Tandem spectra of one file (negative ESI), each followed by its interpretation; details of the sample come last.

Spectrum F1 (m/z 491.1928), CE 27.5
strong (>30%): 223.098 [C12H15O4-] 491.193 [C25H31O10- precursor]
medium (5-30%): 59.014 [C2H3O2-] 137.025 [C7H5O3-] 138.033 [C7H6O3-•] 139.040 [C7H7O3-] 151.040 [C8H7O3-] 170.022 [C7H6O5-•] 329.140 [C19H21O5- loss of C6H10O5]
weak (<5%): 61.988 71.014 [C3H3O2-] 73.030 75.009 83.014 85.030 89.025 95.014 101.024 109.030 [C6H5O2-] 111.009 113.025 119.051 [C8H7O-] 123.009 125.025 153.019 167.036 181.088 [C10H13O3-] 184.038 193.087 195.068 196.070 197.119 205.087 [C12H13O3-] 224.101 235.098 [C13H15O4-] 328.133
What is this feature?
C25H31O10-; most likely C25H32O10 as [M-H]-. No structure assigned.

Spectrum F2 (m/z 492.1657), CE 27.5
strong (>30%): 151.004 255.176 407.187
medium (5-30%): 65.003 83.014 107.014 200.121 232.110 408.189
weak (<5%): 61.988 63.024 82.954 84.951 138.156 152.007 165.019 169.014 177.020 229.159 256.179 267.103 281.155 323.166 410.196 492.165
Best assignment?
Unassigned.

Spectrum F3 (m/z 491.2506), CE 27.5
strong (>30%): 59.014 [C2H3O2-] 87.045 [C4H7O2-] 269.176 [C15H25O4-]
medium (5-30%): 71.014 [C3H3O2-] 73.029 [C3H5O2-] 75.009 [C2H3O3-] 83.014 [C4H3O2-] 85.030 [C4H5O2-] 101.024 [C4H5O3-] 113.025 [C5H5O3-] 137.024 [C7H5O3-] 270.180
weak (<5%): 57.035 [C3H5O-] 89.025 [C3H5O3-] 95.014 96.960 104.984 125.025 [C6H5O3-] 150.031 161.046 213.764 226.070 269.206 287.221 293.174 431.267 451.956
Identity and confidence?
Best ion formula, uncertain: C23H39O11-.

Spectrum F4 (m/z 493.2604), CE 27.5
strong (>30%): 119.050 [C8H7O-] 373.202 [C22H29O5- loss of C8H8O] 493.260 [C30H37O6- precursor]
medium (5-30%): 329.212 [C21H29O3- loss of C9H8O3]
weak (<5%): 69.948 93.035 120.054 121.030 143.050 144.058 145.030 145.066 159.082 161.024 173.097 211.134 225.113 355.192 374.206
Identity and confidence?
Best ion formula, uncertain: C30H37O6-.

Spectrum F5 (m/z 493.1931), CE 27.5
strong (>30%): 59.014 [C2H3O2-]
medium (5-30%): 61.988 71.014 [C3H3O2-] 73.030 [C3H5O2-] 85.030 [C4H5O2-] 89.025 [C3H5O3-] 99.009 [C4H3O3-] 101.025 [C4H5O3-] 113.025 [C5H5O3-] 155.108 [C9H15O2-] 161.046 [C6H9O5-] 391.234 433.242 449.203 [C20H33O11- loss of CO2] 493.197 [C21H33O13- precursor]
weak (<5%): 55.019 57.035 72.993 75.009 [C2H3O3-] 83.014 84.022 87.009 95.014 119.035 125.025 131.036 137.097 143.035 149.046 [C5H9O5-] 159.030 169.066 191.056 [C7H11O6-] 199.098 209.030 [C6H9O8-] 373.223 431.101
Best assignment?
Composition C21H33O13-; not identified further.

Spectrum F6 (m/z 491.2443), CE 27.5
strong (>30%): 187.113 [C13H15O-] 491.244 [C30H35O6- precursor]
medium (5-30%): 59.014 [C2H3O2-] 65.003 [C4HO-] 125.061 [C7H9O2-] 132.058 [C9H8O-•] 133.066 [C9H9O-] 152.996 164.048 [C9H8O3-•] 303.124 [C17H19O5- loss of C13H16O]
weak (<5%): 61.988 78.959 79.019 95.050 [C6H7O-] 119.050 [C8H7O-] 136.017 149.061 [C9H9O2-] 161.097 [C11H13O-] 163.004 164.011 188.117 189.020 189.056 [C11H9O3-] 189.092 [C12H13O2-] 203.072 231.066 [C13H11O4-] 233.081 234.054 241.125 259.134 [C16H19O3-] 285.114 304.127 419.180 422.172 433.239 473.234
What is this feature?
Composition C30H35O6-; not identified further.

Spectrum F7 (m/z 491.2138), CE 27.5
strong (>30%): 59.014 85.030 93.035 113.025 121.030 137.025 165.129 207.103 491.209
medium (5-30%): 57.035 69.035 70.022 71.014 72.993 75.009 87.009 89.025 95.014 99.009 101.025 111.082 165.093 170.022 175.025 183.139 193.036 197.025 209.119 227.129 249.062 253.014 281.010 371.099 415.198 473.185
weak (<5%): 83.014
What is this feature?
Not annotated.

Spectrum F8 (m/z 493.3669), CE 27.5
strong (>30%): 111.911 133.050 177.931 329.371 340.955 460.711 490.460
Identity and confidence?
No confident match or formula.

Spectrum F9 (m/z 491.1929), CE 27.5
strong (>30%): 207.103 [C12H15O3-]
medium (5-30%): 59.014 [C2H3O2-] 137.025 [C7H5O3-] 170.022 [C7H6O5-•] 491.193 [C25H31O10- precursor]
weak (<5%): 71.014 83.014 123.009 138.033 139.040 165.092 208.106 287.224 311.129 449.277 473.184
Which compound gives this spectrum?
Best ion formula, uncertain: C25H31O10-.

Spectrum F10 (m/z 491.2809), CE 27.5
strong (>30%): 379.155 [C23H23O5- loss of C8H16] 491.281 [C31H39O5- precursor]
medium (5-30%): 215.036 [C12H7O4-] 245.082 [C14H13O4-] 311.093 [C18H15O5- loss of C13H24] 367.156 [C22H23O5- loss of C9H16] 380.159
weak (<5%): 59.014 119.051 [C8H7O-] 149.024 152.012 165.019 177.020 [C9H5O4-] 188.048 190.027 201.056 203.035 203.071 [C12H11O3-] 217.087 [C13H13O3-] 231.066 233.081 243.067 [C14H11O4-] 257.081 258.091 286.085 299.093 301.145 [C18H21O4- loss of C13H18O] 337.145 339.124 354.148 361.145 365.137 407.187 [C25H27O5- loss of C6H12] 421.202 422.168 422.219
Annotation?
Best ion formula, uncertain: C31H39O5-.

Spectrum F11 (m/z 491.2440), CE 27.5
strong (>30%): 187.113 [C13H15O-] 491.244 [C30H35O6- precursor]
medium (5-30%): 59.014 [C2H3O2-] 65.003 [C4HO-] 125.061 [C7H9O2-] 132.058 [C9H8O-•] 133.066 [C9H9O-] 164.048 [C9H8O3-•] 303.124 [C17H19O5- loss of C13H16O]
weak (<5%): 68.998 79.019 [C5H3O-] 136.016 149.061 [C9H9O2-] 161.097 [C11H13O-] 175.041 [C10H7O3-] 177.020 188.116 189.019 189.056 [C11H9O3-] 189.092 190.028 203.073 203.108 [C13H15O2-] 204.079 231.066 [C13H11O4-] 232.072 233.083 [C13H13O4-] 235.134 [C14H19O3-] 255.103 [C16H15O3-] 255.233 259.134 [C16H19O3-] 285.113 [C17H17O4-] 287.130 [C17H19O4-] 419.180 422.174 473.230
What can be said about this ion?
Composition C30H35O6-; not identified further.

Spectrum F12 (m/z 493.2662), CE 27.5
strong (>30%): 59.014 [C2H3O2-]
medium (5-30%): 61.988 71.014 [C3H3O2-] 85.030 [C4H5O2-] 101.025 [C4H5O3-] 391.234 [C19H35O8- loss of C4H6O3]
weak (<5%): 72.993 73.030 75.009 83.014 89.025 99.009 113.025 155.108 161.046 207.103 373.223 392.238 431.100 433.243
What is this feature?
Composition C23H41O11-; not identified further.

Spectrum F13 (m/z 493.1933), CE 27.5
strong (>30%): 59.014 [C2H3O2-] 493.192 [C21H33O13- precursor]
medium (5-30%): 71.014 [C3H3O2-] 75.009 [C2H3O3-] 85.030 [C4H5O2-] 99.009 [C4H3O3-] 113.025 [C5H5O3-] 139.113 [C9H15O-] 181.124 [C11H17O2-] 183.103 [C10H15O3-] 249.062 [C9H13O8-] 475.183 [C21H31O12- loss of H2O]
weak (<5%): 57.034 [C3H5O-] 61.988 72.993 [C2HO3-] 73.030 [C3H5O2-] 87.009 [C3H3O3-] 89.025 [C3H5O3-] 95.014 [C5H3O2-] 101.025 [C4H5O3-] 129.019 175.025 [C6H7O6-] 193.050 199.134 [C11H19O3-] 225.114 [C12H17O4-] 243.124 [C12H19O5-] 287.019 311.056 315.014 317.160 330.036 331.046 361.187 [C17H29O8- loss of C4H4O5] 431.097 431.191 433.172 [C19H29O11- loss of C2H4O2]
Best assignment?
Composition C21H33O13-; not identified further.

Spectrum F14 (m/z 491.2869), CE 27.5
strong (>30%): 491.286 [C24H43O10- precursor]
medium (5-30%): 59.014 [C2H3O2-] 71.014 [C3H3O2-] 85.030 [C4H5O2-] 101.025 [C4H5O3-] 171.103 [C9H15O3-] 329.234 [C18H33O5- loss of C6H10O5]
weak (<5%): 57.034 [C3H5O-] 61.988 72.993 [C2HO3-] 73.029 [C3H5O2-] 83.014 [C4H3O2-] 87.009 [C3H3O3-] 89.025 [C3H5O3-] 95.014 99.009 [C4H3O3-] 113.025 [C5H5O3-] 113.097 119.035 [C4H7O4-] 119.050 [C8H7O-] 125.097 [C8H13O-] 137.024 163.041 [C9H7O3-] 167.035 [C8H7O4-] 170.022 183.139 [C11H19O2-] 197.061 207.103 [C12H15O3-] 223.097 311.223 [C18H31O4- loss of C6H12O6] 327.219 330.237 373.260 449.275 473.183 473.275
Which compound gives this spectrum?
C24H43O10-; most likely C24H44O10 as [M-H]-. No structure assigned. Class: Fatty Acyls.

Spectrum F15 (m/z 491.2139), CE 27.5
strong (>30%): 59.014 [C2H3O2-] 165.129 [C11H17O-] 183.139 [C11H19O2-] 281.088 [C10H17O9-] 491.215 [C22H35O12- precursor]
medium (5-30%): 57.035 [C3H5O-] 71.014 [C3H3O2-] 85.030 [C4H5O2-] 87.009 [C3H3O3-] 111.082 [C7H11O-] 113.025 [C5H5O3-] 209.119 [C12H17O3-] 227.129 [C12H19O4-] 249.062 [C9H13O8-] 263.077 [C10H15O8-] 301.166 [C15H25O6- loss of C7H10O6] 459.187 [C21H31O11- loss of CH4O]
weak (<5%): 61.988 68.998 69.035 83.014 89.025 95.014 [C5H3O2-] 101.025 [C4H5O3-] 111.009 129.019 157.014 166.132 184.143 205.072 285.125 287.223 [C16H31O4-] 415.199 [C20H31O9- loss of C2H4O3] 431.271 449.277 473.204
What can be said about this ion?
Composition C22H35O12-; not identified further.

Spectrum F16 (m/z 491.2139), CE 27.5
strong (>30%): 59.014 [C2H3O2-]
medium (5-30%): 71.014 [C3H3O2-] 73.029 [C3H5O2-] 75.009 [C2H3O3-] 85.030 [C4H5O2-] 87.009 [C3H3O3-] 89.025 [C3H5O3-] 99.009 [C4H3O3-] 101.024 [C4H5O3-] 108.022 113.025 [C5H5O3-] 137.024 [C7H5O3-] 139.041 [C7H7O3-] 152.012 161.025 [C9H5O3-] 167.035 [C8H7O4-] 170.023 179.056 [C6H11O6-] 223.097 [C12H15O4-] 267.074 329.143 405.212 447.224 [C21H35O10- loss of CO2]
weak (<5%): 57.035 [C3H5O-] 72.993 83.014 [C4H3O2-] 95.014 119.035 123.045 125.025 [C6H5O3-] 151.041 161.045 [C6H9O5-] 179.108 249.061 [C9H13O8-] 285.039 323.079
Annotation?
Composition C22H35O12-; not identified further.

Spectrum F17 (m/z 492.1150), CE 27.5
strong (>30%): 85.030 [C4H5O2-] 191.020 [C6H7O7-] 209.030 [C6H9O8-]
medium (5-30%): 57.035 [C3H5O-] 59.014 [C2H3O2-] 89.024 [C3H5O3-] 129.019 [C5H5O4-] 147.031 [C5H7O5-] 149.046 [C5H9O5-] 150.049 355.067 [C15H15O10- loss of C7H7NO2]
weak (<5%): 55.019 68.998 71.014 75.009 83.014 84.022 86.033 90.028 109.091 119.050 120.115 163.040 [C9H7O3-] 192.024 252.059
What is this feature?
Best ion formula, uncertain: C22H22NO12-.

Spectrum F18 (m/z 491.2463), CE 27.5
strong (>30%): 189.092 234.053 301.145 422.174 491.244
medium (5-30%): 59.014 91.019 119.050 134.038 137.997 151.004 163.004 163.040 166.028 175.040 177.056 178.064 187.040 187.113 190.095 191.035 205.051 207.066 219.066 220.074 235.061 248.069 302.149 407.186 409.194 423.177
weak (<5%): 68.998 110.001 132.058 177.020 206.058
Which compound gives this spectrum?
Unknown.

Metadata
Study organism: Rhynchosia volubilis
Instrument: Q Exactive
Project: Reference metabolome of Rhynchosia volubilis, several tissues, redundant spectra removed
